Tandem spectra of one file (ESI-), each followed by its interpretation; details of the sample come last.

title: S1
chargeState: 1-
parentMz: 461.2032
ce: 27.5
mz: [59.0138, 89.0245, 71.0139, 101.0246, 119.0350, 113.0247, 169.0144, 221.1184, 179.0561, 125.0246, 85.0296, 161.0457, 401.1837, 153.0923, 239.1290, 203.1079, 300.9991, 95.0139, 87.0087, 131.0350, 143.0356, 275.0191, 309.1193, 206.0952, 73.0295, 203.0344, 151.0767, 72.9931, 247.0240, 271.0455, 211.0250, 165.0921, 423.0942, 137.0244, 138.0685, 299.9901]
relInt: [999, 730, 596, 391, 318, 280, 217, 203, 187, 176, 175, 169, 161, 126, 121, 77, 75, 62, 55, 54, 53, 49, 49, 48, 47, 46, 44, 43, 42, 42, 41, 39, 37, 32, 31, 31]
label: ["C2H3O2-", "C3H5O3-", "C3H3O2-", "C4H5O3-", "C4H7O4-", "C5H5O3-", "C7H5O5-", "C13H17O3-", "C6H11O6-", "C6H5O3-", "C4H5O2-", "C6H9O5-", null, "C9H13O2-", "C13H19O4-", "C13H15O2-", null, "C5H3O2-", "C3H3O3-", "C5H7O4-", "C6H7O4-", null, "C12H21O9- (loss of C9H12O2)", null, "C3H5O2-", "C11H7O4-", "C9H11O2-", "C2HO3-", null, "C11H11O8- (loss of C10H22O3)", "C9H7O6-", null, null, null, null, null]
Assignment: Ion formula C21H33O11-; adduct and structure open. (p = 1.00).

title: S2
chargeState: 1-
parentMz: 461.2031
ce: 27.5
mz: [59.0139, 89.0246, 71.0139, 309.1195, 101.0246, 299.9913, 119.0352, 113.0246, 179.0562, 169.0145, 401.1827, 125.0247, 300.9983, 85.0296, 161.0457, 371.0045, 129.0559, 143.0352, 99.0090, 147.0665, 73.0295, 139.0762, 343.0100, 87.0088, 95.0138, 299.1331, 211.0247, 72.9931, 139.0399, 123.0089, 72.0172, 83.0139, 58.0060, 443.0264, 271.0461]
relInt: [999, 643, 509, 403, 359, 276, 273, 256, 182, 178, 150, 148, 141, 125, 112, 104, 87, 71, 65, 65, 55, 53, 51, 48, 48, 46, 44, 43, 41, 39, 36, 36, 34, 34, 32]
label: ["C2H3O2-", "C3H5O3-", "C3H3O2-", "C12H21O9- (loss of C9H12O2)", "C4H5O3-", null, "C4H7O4-", "C5H5O3-", "C6H11O6-", "C7H5O5-", "C19H29O9- (loss of C2H4O2)", "C6H5O3-", null, "C4H5O2-", "C6H9O5-", null, "C6H9O3-", "C6H7O4-", "C4H3O3-", "C6H11O4-", "C3H5O2-", "C8H11O2-", null, "C3H3O3-", "C5H3O2-", null, "C9H7O6-", "C2HO3-", "C7H7O3-", null, null, null, null, null, null]
Assignment: Ion formula C21H33O11-; adduct and structure open. (p = 1.00).

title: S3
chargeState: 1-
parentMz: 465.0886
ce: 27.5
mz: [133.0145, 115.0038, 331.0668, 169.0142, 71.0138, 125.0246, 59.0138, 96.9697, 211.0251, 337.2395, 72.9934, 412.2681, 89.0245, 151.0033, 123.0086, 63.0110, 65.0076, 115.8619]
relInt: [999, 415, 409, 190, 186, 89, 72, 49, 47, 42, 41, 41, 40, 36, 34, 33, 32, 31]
label: ["C4H5O5-", "C4H3O4-", "C13H15O10- (loss of C4H6O5)", "C7H5O5-", "C3H3O2-", "C6H5O3-", "C2H3O2-", null, "C9H7O6-", null, "C2HO3-", null, "C3H5O3-", null, null, null, null, null]
Assignment: Tentative composition C17H21O15-. (p = 0.77).

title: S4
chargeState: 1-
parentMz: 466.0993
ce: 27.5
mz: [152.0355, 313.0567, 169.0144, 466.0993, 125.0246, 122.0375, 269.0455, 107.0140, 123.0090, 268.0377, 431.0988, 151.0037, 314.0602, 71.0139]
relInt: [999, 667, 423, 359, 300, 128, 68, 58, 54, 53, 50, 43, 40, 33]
label: ["C7H6NO3-", "C13H13O9- (loss of C7H7NO3)", "C7H5O5-", "C20H20NO12- (precursor)", "C6H5O3-", "C7H6O2-•", "C15H9O5- (loss of C5H11NO7)", null, null, null, null, null, null, null]
Assignment: Ion formula C20H20NO12-; adduct and structure open. Class: Benzene and substituted derivatives. (p = 0.99).

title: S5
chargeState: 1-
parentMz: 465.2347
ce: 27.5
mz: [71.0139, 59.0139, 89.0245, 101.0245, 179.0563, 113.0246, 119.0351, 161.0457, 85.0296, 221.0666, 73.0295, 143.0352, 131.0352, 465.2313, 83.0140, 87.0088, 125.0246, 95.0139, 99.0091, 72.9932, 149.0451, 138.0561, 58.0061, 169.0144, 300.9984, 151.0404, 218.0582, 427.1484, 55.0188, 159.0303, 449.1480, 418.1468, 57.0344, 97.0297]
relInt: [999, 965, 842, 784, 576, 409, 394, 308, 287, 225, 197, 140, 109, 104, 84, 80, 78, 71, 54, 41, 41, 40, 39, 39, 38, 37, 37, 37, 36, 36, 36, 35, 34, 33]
label: ["C3H3O2-", "C2H3O2-", "C3H5O3-", "C4H5O3-", "C6H11O6-", "C5H5O3-", "C4H7O4-", "C6H9O5-", "C4H5O2-", "C8H13O7-", "C3H5O2-", "C6H7O4-", "C5H7O4-", "C21H37O11- (precursor)", "C4H3O2-", "C3H3O3-", "C6H5O3-", "C5H3O2-", "C4H3O3-", "C2HO3-", "C5H9O5-", null, null, null, null, null, null, null, null, null, null, null, null, null]
Assignment: Ion formula C21H37O11-; adduct and structure open. (p = 1.00).

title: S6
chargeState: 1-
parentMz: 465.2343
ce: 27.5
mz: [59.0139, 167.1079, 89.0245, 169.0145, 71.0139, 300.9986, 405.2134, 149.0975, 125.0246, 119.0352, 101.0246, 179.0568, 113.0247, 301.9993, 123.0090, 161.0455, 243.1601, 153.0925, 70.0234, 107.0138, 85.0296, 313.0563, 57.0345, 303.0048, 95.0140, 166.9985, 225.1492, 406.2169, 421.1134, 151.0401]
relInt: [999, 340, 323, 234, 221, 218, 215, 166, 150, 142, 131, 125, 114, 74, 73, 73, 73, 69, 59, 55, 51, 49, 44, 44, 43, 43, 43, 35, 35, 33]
label: ["C2H3O2-", "C10H15O2-", "C3H5O3-", "C7H5O5-", "C3H3O2-", null, "C19H33O9- (loss of C2H4O2)", "C10H13O-", "C6H5O3-", "C4H7O4-", "C4H5O3-", "C6H11O6-", "C5H5O3-", null, null, "C6H9O5-", "C13H23O4-", "C9H13O2-", null, null, "C4H5O2-", null, "C3H5O-", null, "C5H3O2-", null, "C13H21O3-", null, null, null]
Assignment: Ion formula C21H37O11-; adduct and structure open. (p = 1.00).

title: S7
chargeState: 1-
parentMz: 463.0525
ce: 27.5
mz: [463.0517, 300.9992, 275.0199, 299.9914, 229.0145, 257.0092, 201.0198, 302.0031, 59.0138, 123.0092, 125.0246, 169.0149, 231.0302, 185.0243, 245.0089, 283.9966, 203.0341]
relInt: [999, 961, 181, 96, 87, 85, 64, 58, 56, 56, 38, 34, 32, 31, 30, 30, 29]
label: ["C20H15O13- (precursor)", null, "C13H7O7- (loss of C7H8O6)", null, null, null, null, null, "C2H3O2-", null, null, null, null, null, null, null, null]
Assignment: Ion C20H15O13-, likely [M-H]- of C20H16O13; structure open. (p = 0.97).

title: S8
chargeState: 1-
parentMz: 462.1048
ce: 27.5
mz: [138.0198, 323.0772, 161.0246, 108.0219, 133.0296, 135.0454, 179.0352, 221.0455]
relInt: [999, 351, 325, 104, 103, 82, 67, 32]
label: ["C6H4NO3-", "C15H15O8- (loss of C6H5NO3)", "C9H5O3-", "C6H4O2-•", "C8H5O2-", "C8H7O2-", "C9H7O4-", null]
Assignment: Formula C21H21NO11 ([M-H]-), rings plus double bonds: 12. No structure assigned.

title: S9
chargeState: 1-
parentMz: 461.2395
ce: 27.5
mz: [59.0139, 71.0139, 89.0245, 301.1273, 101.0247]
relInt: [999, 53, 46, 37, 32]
label: ["C2H3O2-", "C3H3O2-", "C3H5O3-", null, null]
Assignment: Ion formula C22H37O10-; adduct and structure open. (p = 0.97).

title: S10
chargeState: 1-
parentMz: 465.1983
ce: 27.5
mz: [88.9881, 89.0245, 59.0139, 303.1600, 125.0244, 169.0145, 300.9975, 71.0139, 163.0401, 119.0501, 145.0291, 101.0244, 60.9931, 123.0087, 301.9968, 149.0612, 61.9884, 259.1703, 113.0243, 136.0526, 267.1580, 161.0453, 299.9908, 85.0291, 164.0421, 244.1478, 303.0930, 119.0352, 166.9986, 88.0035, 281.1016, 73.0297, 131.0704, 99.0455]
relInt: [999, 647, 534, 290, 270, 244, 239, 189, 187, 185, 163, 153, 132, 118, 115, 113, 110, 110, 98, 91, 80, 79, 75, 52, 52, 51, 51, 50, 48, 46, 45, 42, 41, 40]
label: ["C2HO4-", "C3H5O3-", "C2H3O2-", "C18H23O4- (loss of C2H10O8)", "C6H5O3-", "C7H5O5-", null, "C3H3O2-", "C9H7O3-", "C8H7O-", "C9H5O2-", "C4H5O3-", "CHO3-", null, null, "C9H9O2-", null, "C17H23O2-", "C5H5O3-", null, null, "C6H9O5-", null, "C4H5O2-", null, null, "C9H19O11- (loss of C11H14O)", "C4H7O4-", null, null, null, "C3H5O2-", null, "C5H7O2-"]
Assignment: Tentative composition C20H33O12-. (p = 0.61).

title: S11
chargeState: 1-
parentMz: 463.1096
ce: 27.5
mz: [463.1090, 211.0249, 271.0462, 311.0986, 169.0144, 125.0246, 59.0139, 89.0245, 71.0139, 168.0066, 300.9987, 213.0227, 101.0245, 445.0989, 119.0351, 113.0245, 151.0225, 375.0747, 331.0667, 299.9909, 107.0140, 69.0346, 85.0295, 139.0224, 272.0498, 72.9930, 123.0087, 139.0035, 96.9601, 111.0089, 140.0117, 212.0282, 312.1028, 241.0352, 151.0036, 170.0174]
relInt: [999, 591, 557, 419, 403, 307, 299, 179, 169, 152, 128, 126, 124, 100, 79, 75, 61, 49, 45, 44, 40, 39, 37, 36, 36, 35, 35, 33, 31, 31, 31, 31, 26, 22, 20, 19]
label: ["C18H23O14- (precursor)", "C9H7O6-", "C11H11O8- (loss of C7H12O6)", "C11H19O10- (loss of C7H4O4)", "C7H5O5-", "C6H5O3-", "C2H3O2-", "C3H5O3-", "C3H3O2-", "C7H4O5-•", null, null, "C4H5O3-", "C18H21O13- (loss of H2O)", "C4H7O4-", "C5H5O3-", null, null, "C13H15O10- (loss of C5H8O4)", null, null, "C4H5O-", "C4H5O2-", null, null, "C2HO3-", null, null, null, "C5H3O3-", null, null, null, null, null, null]
Assignment: Ion C18H23O14-, likely [M-H]- of C18H24O14; structure open. (p = 0.99).

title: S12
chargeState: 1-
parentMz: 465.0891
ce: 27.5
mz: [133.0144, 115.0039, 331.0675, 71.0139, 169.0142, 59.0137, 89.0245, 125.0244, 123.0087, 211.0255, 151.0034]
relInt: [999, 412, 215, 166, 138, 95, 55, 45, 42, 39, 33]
label: ["C4H5O5-", "C4H3O4-", "C13H15O10- (loss of C4H6O5)", "C3H3O2-", "C7H5O5-", "C2H3O2-", "C3H5O3-", "C6H5O3-", null, null, null]
Assignment: Tentative composition C17H21O15-. (p = 0.77).

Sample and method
Species named by the depositors: Punica granatum
Acquired on: Q Exactive
Title: Reference metabolome of Punica granatum, several tissues, redundant spectra removed
